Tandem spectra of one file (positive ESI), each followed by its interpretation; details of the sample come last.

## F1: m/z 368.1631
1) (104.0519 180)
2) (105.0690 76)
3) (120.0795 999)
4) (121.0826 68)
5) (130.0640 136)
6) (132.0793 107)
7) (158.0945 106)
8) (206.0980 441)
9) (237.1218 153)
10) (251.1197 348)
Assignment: Likely formula C17H25N3O4S ([M+H]+, ion C17H26N3O4S+). Elutes at 2.7 min.
Structure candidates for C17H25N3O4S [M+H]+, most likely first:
- Met-Phe-Ala, CSCCC(N)C(=O)NC(Cc1ccccc1)C(=O)NC(C)C(=O)O (0.47)
- none of these (0.53)
Fragment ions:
- m/z 251.1197 C13H19N2OS+
- m/z 237.1218 C12H17N2O3+
- m/z 206.0980 C12H16NS+
- m/z 158.0945 C11H12N+
- m/z 132.0793 C9H10N+
- m/z 130.0640 C9H8N+
- m/z 105.0690 C8H9+
- m/z 104.0519 C4H10NS+

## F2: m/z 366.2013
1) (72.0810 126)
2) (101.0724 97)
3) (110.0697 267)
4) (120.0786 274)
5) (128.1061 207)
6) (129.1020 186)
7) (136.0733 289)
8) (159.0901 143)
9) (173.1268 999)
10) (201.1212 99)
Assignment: Likely formula C18H27N3O5 ([M+H]+, ion C18H28N3O5+). Elutes at 2.8 min.
Fragment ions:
- m/z 201.1212 C9H17N2O3+
- m/z 173.1268 C8H17N2O2+
- m/z 159.0901 C10H11N2+
- m/z 129.1020 C6H13N2O+
- m/z 128.1061 C7H14NO+
- m/z 110.0697 C5H8N3+
- m/z 72.0810 C4H10N+

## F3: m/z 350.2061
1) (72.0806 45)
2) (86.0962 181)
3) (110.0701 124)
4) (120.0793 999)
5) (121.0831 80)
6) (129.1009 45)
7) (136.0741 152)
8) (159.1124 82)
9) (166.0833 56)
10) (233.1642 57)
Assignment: Likely formula C18H27N3O4 ([M+H]+, ion C18H28N3O4+). Elutes at 2.8 min.
Structure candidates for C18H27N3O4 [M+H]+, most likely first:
- Phe-Leu-Ala, CC(C)CC(NC(=O)C(N)Cc1ccccc1)C(=O)NC(C)C(=O)O (0.14)
- Phe-Ala-Ile, CCC(C)C(NC(=O)C(C)NC(=O)C(N)Cc1ccccc1)C(=O)O (0.07)
- Phe-Ile-Ala, CCC(C)C(NC(=O)C(N)Cc1ccccc1)C(=O)NC(C)C(=O)O (0.06)
- none of these (0.73)
Fragment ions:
- m/z 233.1642 C14H21N2O+
- m/z 159.1124 C7H15N2O2+
- m/z 136.0741 C8H10NO+
- m/z 129.1009 C6H13N2O+
- m/z 110.0701 C5H8N3+
- m/z 86.0962 C5H12N+
- m/z 72.0806 C4H10N+

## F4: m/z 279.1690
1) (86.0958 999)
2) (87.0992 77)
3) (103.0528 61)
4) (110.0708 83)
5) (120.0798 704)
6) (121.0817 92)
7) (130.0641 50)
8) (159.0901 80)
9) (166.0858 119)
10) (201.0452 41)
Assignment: [M+H]+ of C15H22N2O3. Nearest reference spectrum H-Leu-Phe-OH, CC(C)CC(N)C(=O)NC(Cc1ccccc1)C(=O)O; the fit is partial, so an isomer is as likely. Compound class: Carboxylic acids and derivatives. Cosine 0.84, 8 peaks. Elutes at 2.9 min.
Fragment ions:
- m/z 166.0858 C9H12NO2+
- m/z 159.0901 C10H11N2+
- m/z 86.0958 C5H12N+

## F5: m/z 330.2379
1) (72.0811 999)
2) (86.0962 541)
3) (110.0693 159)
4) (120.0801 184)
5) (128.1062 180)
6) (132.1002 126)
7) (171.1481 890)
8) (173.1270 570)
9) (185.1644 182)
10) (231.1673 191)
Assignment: Likely formula C16H31N3O4 ([M+H]+, ion C16H32N3O4+). Elutes at 2.9 min.
Structure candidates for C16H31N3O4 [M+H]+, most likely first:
- Val-Val-Ile, CCC(C)C(NC(=O)C(NC(=O)C(N)C(C)C)C(C)C)C(=O)O (0.30)
- Val-Val-Leu, CC(C)CC(NC(=O)C(NC(=O)C(N)C(C)C)C(C)C)C(=O)O (0.09)
- none of these (0.61)
Fragment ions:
- m/z 231.1673 C11H23N2O3+ (C5H9NO lost)
- m/z 185.1644 C10H21N2O+
- m/z 173.1270 C8H17N2O2+
- m/z 171.1481 C9H19N2O+
- m/z 132.1002 C6H14NO2+
- m/z 128.1062 C7H14NO+
- m/z 110.0693 C5H8N3+
- m/z 86.0962 C5H12N+
- m/z 72.0811 C4H10N+

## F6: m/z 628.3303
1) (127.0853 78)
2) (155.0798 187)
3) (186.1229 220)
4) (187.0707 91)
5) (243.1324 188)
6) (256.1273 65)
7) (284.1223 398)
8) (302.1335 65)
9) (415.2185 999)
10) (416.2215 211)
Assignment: Likely formula C27H45N7O10 ([M+H]+, ion C27H46N7O10+). Elutes at 2.9 min.
Structure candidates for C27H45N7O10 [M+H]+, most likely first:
- CCC(C)C(NC(=O)C(CCC(=O)O)NC(=O)CNC(=O)C1CCCN1C(=O)C(NC(=O)C(N)CC(N)=O)C(C)C)C(=O)O (in silico) (0.08)
- CC(C)CC(NC(=O)C(CCC(=O)O)NC(=O)CNC(=O)C1CCCN1C(=O)C(NC(=O)C(N)CC(N)=O)C(C)C)C(=O)O (in silico) (0.03)
- none of these (0.89)
Fragment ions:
- m/z 186.1229 C8H16N3O2+
- m/z 155.0798 C7H11N2O2+
- m/z 127.0853 C6H11N2O+

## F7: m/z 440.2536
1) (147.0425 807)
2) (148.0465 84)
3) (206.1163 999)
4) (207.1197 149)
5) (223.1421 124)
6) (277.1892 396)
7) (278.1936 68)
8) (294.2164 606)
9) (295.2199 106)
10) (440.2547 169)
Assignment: Level 3: related to the [M+H]+ ion of Dicoumaroyl Spermidine, O=C(C=Cc1ccc(O)cc1)NCCCCNCCCNC(=O)C=Cc1ccc(O)cc1, with +H2 (+2.0157 Da). So [M+H]+ of C25H33N3O4. Likely change: two more hydrogens (a reduced form). Treat the relationship as a lead only. Elutes at 3.0 min.
Fragment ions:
- m/z 440.2547 precursor
- m/z 294.2164 C16H28N3O2+
- m/z 277.1892 C16H25N2O2+
- m/z 223.1421 C12H19N2O2+
- m/z 206.1163 C12H16NO2+
- m/z 147.0425 C9H7O2+

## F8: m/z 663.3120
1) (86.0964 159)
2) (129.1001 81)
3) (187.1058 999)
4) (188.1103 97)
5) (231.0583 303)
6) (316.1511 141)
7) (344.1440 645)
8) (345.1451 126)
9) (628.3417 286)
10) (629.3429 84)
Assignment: No annotation. Elutes at 3.0 min.

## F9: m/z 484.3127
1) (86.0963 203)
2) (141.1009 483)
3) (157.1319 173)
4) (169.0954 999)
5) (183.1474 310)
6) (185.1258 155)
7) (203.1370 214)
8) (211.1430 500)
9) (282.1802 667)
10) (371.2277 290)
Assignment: Likely formula C23H41N5O6 ([M+H]+, ion C23H42N5O6+). Likely class: Polypeptides. Elutes at 3.2 min.
Fragment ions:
- m/z 211.1430 C11H19N2O2+
- m/z 203.1370 C9H19N2O3+
- m/z 183.1474 C10H19N2O+
- m/z 169.0954 C8H13N2O2+
- m/z 157.1319 C8H17N2O+
- m/z 141.1009 C7H13N2O+
- m/z 86.0963 C5H12N+

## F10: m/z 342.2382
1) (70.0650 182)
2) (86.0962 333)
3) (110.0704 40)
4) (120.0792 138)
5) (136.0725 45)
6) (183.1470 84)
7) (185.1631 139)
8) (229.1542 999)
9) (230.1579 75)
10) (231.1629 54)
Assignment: [M+H]+ of C17H31N3O4. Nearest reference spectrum diprotin A, C(=O)(C(N)C(C)CC)N1CCCC1C(=O)NC(C(=O)O)C(C)CC; the fit is partial, so an isomer is as likely. Compound class: Carboxylic acids and derivatives. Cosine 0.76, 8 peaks. Elutes at 3.2 min.
Fragment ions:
- m/z 229.1542 C11H21N2O3+
- m/z 183.1470 C10H19N2O+
- m/z 86.0962 C5H12N+
- m/z 70.0650 C4H8N+

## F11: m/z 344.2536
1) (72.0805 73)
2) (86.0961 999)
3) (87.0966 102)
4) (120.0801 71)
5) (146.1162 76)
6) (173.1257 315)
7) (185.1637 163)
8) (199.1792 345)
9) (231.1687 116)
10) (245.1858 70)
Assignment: Likely formula C17H33N3O4 ([M+H]+, ion C17H34N3O4+). Elutes at 3.3 min.
Fragment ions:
- m/z 231.1687 C11H23N2O3+
- m/z 199.1792 C11H23N2O+
- m/z 185.1637 C10H21N2O+
- m/z 173.1257 C8H17N2O2+
- m/z 146.1162 C7H16NO2+
- m/z 86.0961 C5H12N+
- m/z 72.0805 C4H10N+

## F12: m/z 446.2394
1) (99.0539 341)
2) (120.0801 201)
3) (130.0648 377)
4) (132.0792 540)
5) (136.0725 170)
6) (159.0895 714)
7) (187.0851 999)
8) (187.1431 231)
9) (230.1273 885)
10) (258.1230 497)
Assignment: Likely formula C22H31N5O5 ([M+H]+, ion C22H32N5O5+). Likely class: Polypeptides. Elutes at 3.3 min.
Structure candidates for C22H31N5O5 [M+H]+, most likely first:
- CC(N)C(=O)NC(Cc1c[nH]c2ccccc12)C(=O)NC(C)C(=O)NC(C(=O)O)C(C)C (in silico) (0.21)
- none of these (0.79)
Fragment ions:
- m/z 230.1273 C13H16N3O+
- m/z 187.1431 C9H19N2O2+
- m/z 187.0851 C11H11N2O+
- m/z 159.0895 C10H11N2+
- m/z 132.0792 C9H10N+
- m/z 130.0648 C9H8N+
- m/z 99.0539 C4H7N2O+

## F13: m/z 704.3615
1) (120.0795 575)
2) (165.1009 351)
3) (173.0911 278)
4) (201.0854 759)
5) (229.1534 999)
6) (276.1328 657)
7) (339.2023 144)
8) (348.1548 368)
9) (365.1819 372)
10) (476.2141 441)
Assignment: Likely formula C33H49N7O10 ([M+H]+, ion C33H50N7O10+). Likely class: Polypeptides. Elutes at 3.4 min.
Fragment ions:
- m/z 365.1819 C22H25N2O3+
- m/z 276.1328 C14H18N3O3+
- m/z 229.1534 C11H21N2O3+
- m/z 173.0911 C7H13N2O3+
- m/z 165.1009 C9H13N2O+

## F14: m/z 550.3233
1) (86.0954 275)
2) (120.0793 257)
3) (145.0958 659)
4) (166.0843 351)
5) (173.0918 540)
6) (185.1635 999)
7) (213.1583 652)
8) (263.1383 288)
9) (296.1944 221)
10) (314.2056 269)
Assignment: Likely formula C27H43N5O7 ([M+H]+, ion C27H44N5O7+). Likely class: Carboxylic acids and derivatives. Elutes at 3.4 min.
Structure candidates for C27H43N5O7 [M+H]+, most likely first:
- CC(C)CC(NC(=O)C(N)C(C)C)C(=O)NC(C(=O)NC(C)C(=O)NC(Cc1ccccc1)C(=O)O)C(C)O (in silico) (0.14)
- none of these (0.86)
Fragment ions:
- m/z 314.2056 C15H28N3O4+
- m/z 296.1944 C15H26N3O3+
- m/z 263.1383 C14H19N2O3+
- m/z 213.1583 C11H21N2O2+
- m/z 185.1635 C10H21N2O+
- m/z 173.0918 C7H13N2O3+
- m/z 166.0843 C9H12NO2+
- m/z 145.0958 C6H13N2O2+
- m/z 86.0954 C5H12N+

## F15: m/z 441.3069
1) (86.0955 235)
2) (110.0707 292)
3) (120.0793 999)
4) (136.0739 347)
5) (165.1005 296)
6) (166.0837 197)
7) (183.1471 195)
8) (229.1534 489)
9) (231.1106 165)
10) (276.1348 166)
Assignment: Likely formula C22H40N4O5 ([M+H]+, ion C22H41N4O5+). Elutes at 3.4 min.
Fragment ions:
- m/z 231.1106 C13H15N2O2+
- m/z 229.1534 C11H21N2O3+
- m/z 183.1471 C10H19N2O+
- m/z 165.1005 C9H13N2O+
- m/z 136.0739 C8H10NO+
- m/z 110.0707 C5H8N3+
- m/z 86.0955 C5H12N+

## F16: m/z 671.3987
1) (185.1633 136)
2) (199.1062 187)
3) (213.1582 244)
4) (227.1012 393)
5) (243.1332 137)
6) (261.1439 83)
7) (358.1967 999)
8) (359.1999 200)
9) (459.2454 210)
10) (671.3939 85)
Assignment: Likely formula C31H54N6O10 ([M+H]+, ion C31H55N6O10+). Elutes at 3.5 min.
Fragment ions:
- m/z 671.3939 precursor
- m/z 459.2454 C22H37NO9+•
- m/z 213.1582 C11H21N2O2+
- m/z 199.1062 C9H15N2O3+
- m/z 185.1633 C10H21N2O+

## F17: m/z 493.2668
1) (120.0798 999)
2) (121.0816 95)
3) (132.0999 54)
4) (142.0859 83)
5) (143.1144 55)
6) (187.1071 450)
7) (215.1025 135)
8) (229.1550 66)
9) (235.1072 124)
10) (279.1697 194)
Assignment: Likely formula C24H36N4O7 ([M+H]+, ion C24H37N4O7+). Likely class: Polypeptides. Elutes at 3.6 min.
Structure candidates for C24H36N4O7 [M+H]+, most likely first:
- CC(C)CC(NC(=O)C(Cc1ccccc1)NC(=O)C(NC(=O)C(N)CC(=O)O)C(C)C)C(=O)O (in silico) (0.07)
- CCC(C)C(NC(=O)C(Cc1ccccc1)NC(=O)C(NC(=O)C(N)CC(=O)O)C(C)C)C(=O)O (in silico) (0.03)
- none of these (0.90)
Fragment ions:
- m/z 279.1697 C15H23N2O3+
- m/z 235.1072 C12H15N2O3+
- m/z 215.1025 C9H15N2O4+
- m/z 187.1071 C8H15N2O3+
- m/z 142.0859 C7H12NO2+
- m/z 132.0999 C6H14NO2+

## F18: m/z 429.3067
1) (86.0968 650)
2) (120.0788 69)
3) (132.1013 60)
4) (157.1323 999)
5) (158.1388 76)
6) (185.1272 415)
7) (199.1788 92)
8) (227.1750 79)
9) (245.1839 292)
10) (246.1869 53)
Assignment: Likely formula C21H40N4O5 ([M+H]+, ion C21H41N4O5+). Likely class: Polypeptides. Elutes at 3.6 min.
Structure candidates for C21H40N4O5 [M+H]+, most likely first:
- CC(C)CC(NC(=O)C(CC(C)C)NC(=O)C(CC(C)C)NC(=O)C(C)N)C(=O)O (in silico) (0.09)
- CCC(C)C(NC(=O)C(CC(C)C)NC(=O)C(CC(C)C)NC(=O)C(C)N)C(=O)O (in silico) (0.03)
- none of these (0.88)
Fragment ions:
- m/z 245.1839 C12H25N2O3+
- m/z 227.1750 C12H23N2O2+
- m/z 199.1788 C11H23N2O+
- m/z 185.1272 C9H17N2O2+
- m/z 157.1323 C8H17N2O+
- m/z 132.1013 C6H14NO2+
- m/z 86.0968 C5H12N+

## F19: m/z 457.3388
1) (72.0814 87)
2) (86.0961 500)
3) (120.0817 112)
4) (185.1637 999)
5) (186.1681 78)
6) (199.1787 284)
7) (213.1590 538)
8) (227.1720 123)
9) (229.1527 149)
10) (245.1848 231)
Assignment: Likely formula C23H44N4O5 ([M+H]+, ion C23H45N4O5+). Elutes at 3.8 min.
Fragment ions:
- m/z 245.1848 C12H25N2O3+
- m/z 229.1527 C11H21N2O3+
- m/z 227.1720 C12H23N2O2+
- m/z 213.1590 C11H21N2O2+
- m/z 199.1787 C11H23N2O+
- m/z 185.1637 C10H21N2O+
- m/z 86.0961 C5H12N+
- m/z 72.0814 C4H10N+

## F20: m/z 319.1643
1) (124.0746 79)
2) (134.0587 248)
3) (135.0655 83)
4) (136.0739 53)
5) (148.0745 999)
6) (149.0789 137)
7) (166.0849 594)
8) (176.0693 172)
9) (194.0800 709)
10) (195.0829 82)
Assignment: Likely formula C17H22N2O4 ([M+H]+, ion C17H23N2O4+). Elutes at 3.9 min.
Fragment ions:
- m/z 194.0800 C10H12NO3+
- m/z 176.0693 C10H10NO2+
- m/z 166.0849 C9H12NO2+
- m/z 148.0745 C9H10NO+
- m/z 136.0739 C8H10NO+
- m/z 134.0587 C8H8NO+
- m/z 124.0746 C7H10NO+

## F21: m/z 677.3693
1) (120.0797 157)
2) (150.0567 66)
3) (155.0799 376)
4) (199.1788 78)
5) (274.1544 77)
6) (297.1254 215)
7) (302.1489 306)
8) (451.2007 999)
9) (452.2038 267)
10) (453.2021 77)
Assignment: Likely formula C33H52N6O7S ([M+H]+, ion C33H53N6O7S+). Likely class: Polypeptides. Elutes at 3.9 min.
Fragment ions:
- m/z 453.2021 C22H33N2O6S+
- m/z 451.2007 C21H31N4O5S+
- m/z 199.1788 C11H23N2O+
- m/z 155.0799 C7H11N2O2+
- m/z 150.0567 C5H12NO2S+

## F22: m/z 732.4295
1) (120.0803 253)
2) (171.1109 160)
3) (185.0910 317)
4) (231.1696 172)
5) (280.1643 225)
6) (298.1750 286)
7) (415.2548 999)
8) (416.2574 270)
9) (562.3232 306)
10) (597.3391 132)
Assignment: Likely formula C36H57N7O9 ([M+H]+, ion C36H58N7O9+). Elutes at 3.9 min.
Fragment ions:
- m/z 280.1643 C14H22N3O3+
- m/z 231.1696 C11H23N2O3+
- m/z 185.0910 C8H13N2O3+
- m/z 171.1109 C8H15N2O2+

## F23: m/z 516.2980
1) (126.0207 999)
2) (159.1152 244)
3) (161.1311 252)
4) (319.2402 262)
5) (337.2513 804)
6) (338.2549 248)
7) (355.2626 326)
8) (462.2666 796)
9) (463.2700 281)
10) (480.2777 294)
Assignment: Likely formula C26H45NO7S ([M+H]+, ion C26H46NO7S+). Likely class: Steroids and steroid derivatives. Elutes at 3.9 min.
Structure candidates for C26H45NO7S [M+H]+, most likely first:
- taurohyocholic acid, CC(CCC(=O)NCCS(=O)(=O)O)C1CCC2C3C(O)C(O)C4CC(O)CCC4(C)C3CCC12C (0.30)
- CC(CCC(=O)NCCS(=O)(=O)O)C1CCC2C3(O)CCC4CC(O)CCC4(C)C3CC(O)C12C (0.05)
- CC(CCC(=O)NCCS(=O)(=O)O)C1CCC2C3CC(O)C4CC(O)CCC4(C)C3CC(O)C12C (0.03)
- none of these (0.62)
Fragment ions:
- m/z 462.2666 C26H40NO4S+ (3 H2O lost)
- m/z 319.2402 C24H31+
- m/z 161.1311 C12H17+
- m/z 159.1152 C12H15+
- m/z 126.0207 C2H8NO3S+

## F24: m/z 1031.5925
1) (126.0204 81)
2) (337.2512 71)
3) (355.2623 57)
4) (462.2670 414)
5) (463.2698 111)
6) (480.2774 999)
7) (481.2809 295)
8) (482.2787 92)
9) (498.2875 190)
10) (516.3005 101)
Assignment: Ion formula C52H91N2O14S2+; adduct and structure open. Likely class: Steroids and steroid derivatives. Elutes at 4.0 min.
Structure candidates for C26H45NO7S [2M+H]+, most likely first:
- taurohyocholic acid, CC(CCC(=O)NCCS(=O)(=O)O)C1CCC2C3C(O)C(O)C4CC(O)CCC4(C)C3CCC12C (0.30)
- none of these (0.70)
Fragment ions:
- m/z 482.2787 C36H36N+
- m/z 126.0204 C2H8NO3S+

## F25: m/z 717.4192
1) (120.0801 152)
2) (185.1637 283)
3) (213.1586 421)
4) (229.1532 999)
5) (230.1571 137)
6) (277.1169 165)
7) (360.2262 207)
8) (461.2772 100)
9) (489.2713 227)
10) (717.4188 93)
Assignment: Likely formula C36H56N6O9 ([M+H]+, ion C36H57N6O9+). Elutes at 4.0 min.
Fragment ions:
- m/z 717.4188 precursor
- m/z 489.2713 C27H39NO7+•
- m/z 360.2262 C20H30N3O3+
- m/z 229.1532 C11H21N2O3+
- m/z 213.1586 C11H21N2O2+
- m/z 185.1637 C10H21N2O+

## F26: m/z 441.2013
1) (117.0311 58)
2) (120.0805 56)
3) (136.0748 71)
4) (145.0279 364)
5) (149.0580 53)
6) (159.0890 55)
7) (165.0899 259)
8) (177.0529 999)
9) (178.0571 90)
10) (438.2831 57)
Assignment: [M+H]+ of C24H28N2O6. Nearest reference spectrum Diferuloyl putrescine, COc1cc(C=CC(=O)NCCCCNC(=O)C=Cc2ccc(O)c(OC)c2)ccc1O; the fit is partial, so an isomer is as likely. Belongs to Phenols. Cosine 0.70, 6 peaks. Elutes at 4.0 min.
Fragment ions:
- m/z 177.0529 C10H9O3+
- m/z 149.0580 C9H9O2+
- m/z 145.0279 C9H5O2+

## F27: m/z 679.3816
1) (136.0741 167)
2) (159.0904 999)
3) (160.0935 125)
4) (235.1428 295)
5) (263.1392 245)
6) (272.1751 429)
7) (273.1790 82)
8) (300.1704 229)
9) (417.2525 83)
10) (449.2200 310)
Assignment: Likely formula C36H50N6O7 ([M+H]+, ion C36H51N6O7+). Elutes at 4.2 min.
Structure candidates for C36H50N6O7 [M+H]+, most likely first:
- CC(C)CC(NC(=O)C(Cc1c[nH]c2ccccc12)NC(=O)C(NC(=O)C(N)Cc1ccc(O)cc1)C(C)C)C(=O)NC(C(=O)O)C(C)C (in silico) (0.06)
- CCC(C)C(NC(=O)C(Cc1c[nH]c2ccccc12)NC(=O)C(NC(=O)C(N)Cc1ccc(O)cc1)C(C)C)C(=O)NC(C(=O)O)C(C)C (in silico) (0.04)
- none of these (0.90)
Fragment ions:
- m/z 449.2200 C21H31N5O6+•
- m/z 417.2525 C27H33N2O2+
- m/z 235.1428 C13H19N2O2+
- m/z 159.0904 C10H11N2+
- m/z 136.0741 C8H10NO+

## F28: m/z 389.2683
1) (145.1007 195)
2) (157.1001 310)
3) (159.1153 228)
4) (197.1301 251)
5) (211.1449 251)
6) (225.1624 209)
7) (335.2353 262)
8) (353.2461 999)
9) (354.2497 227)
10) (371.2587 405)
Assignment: [M+H-2H2O]+ of 3alpha,6beta,7beta,12alpha-Tetrahydroxy-5beta-cholan-24-oic Acid (C24H40O6); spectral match. CC(CCC(=O)O)C1CCC2C3C(O)C(O)C4CC(O)CCC4(C)C3CC(O)C12C The isomer 1beta-Hydroxycholic acid (CC(CCC(=O)O)C1CCC2C3C(O)CC4CC(O)CC(O)C4(C)C3CC(O)C12C) fits about as well. (Steroids and steroid derivatives). Elutes at 4.2 min.
Fragment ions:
- m/z 353.2461 C24H33O2+ (2 H2O lost)
- m/z 335.2353 C24H31O+ (3 H2O lost)
- m/z 225.1624 C17H21+
- m/z 211.1449 C16H19+
- m/z 197.1301 C15H17+
- m/z 159.1153 C12H15+
- m/z 157.1001 C12H13+
- m/z 145.1007 C11H13+

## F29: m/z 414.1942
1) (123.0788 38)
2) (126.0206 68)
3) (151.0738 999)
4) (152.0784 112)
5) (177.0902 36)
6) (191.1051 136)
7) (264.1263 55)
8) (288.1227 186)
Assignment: Likely formula C20H31NO6S ([M+H]+, ion C20H32NO6S+). Likely class: Benzopyrans. Elutes at 4.2 min.
Structure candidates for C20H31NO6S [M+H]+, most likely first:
- Cc1c(O)cc2c(c1C)OC(C)(CCCC(C)C(=O)NCCS(=O)(=O)O)CC2 (in silico) (0.23)
- none of these (0.77)
Fragment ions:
- m/z 288.1227 C13H22NO4S+
- m/z 191.1051 C12H15O2+
- m/z 151.0738 C9H11O2+
- m/z 126.0206 C2H8NO3S+

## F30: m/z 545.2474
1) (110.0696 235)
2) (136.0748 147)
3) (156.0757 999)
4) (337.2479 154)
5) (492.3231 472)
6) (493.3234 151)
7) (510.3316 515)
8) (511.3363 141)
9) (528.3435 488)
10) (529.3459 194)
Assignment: Unknown. Elutes at 4.3 min.

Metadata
Sample origin: Mus musculus
Acquired on: impact
Method: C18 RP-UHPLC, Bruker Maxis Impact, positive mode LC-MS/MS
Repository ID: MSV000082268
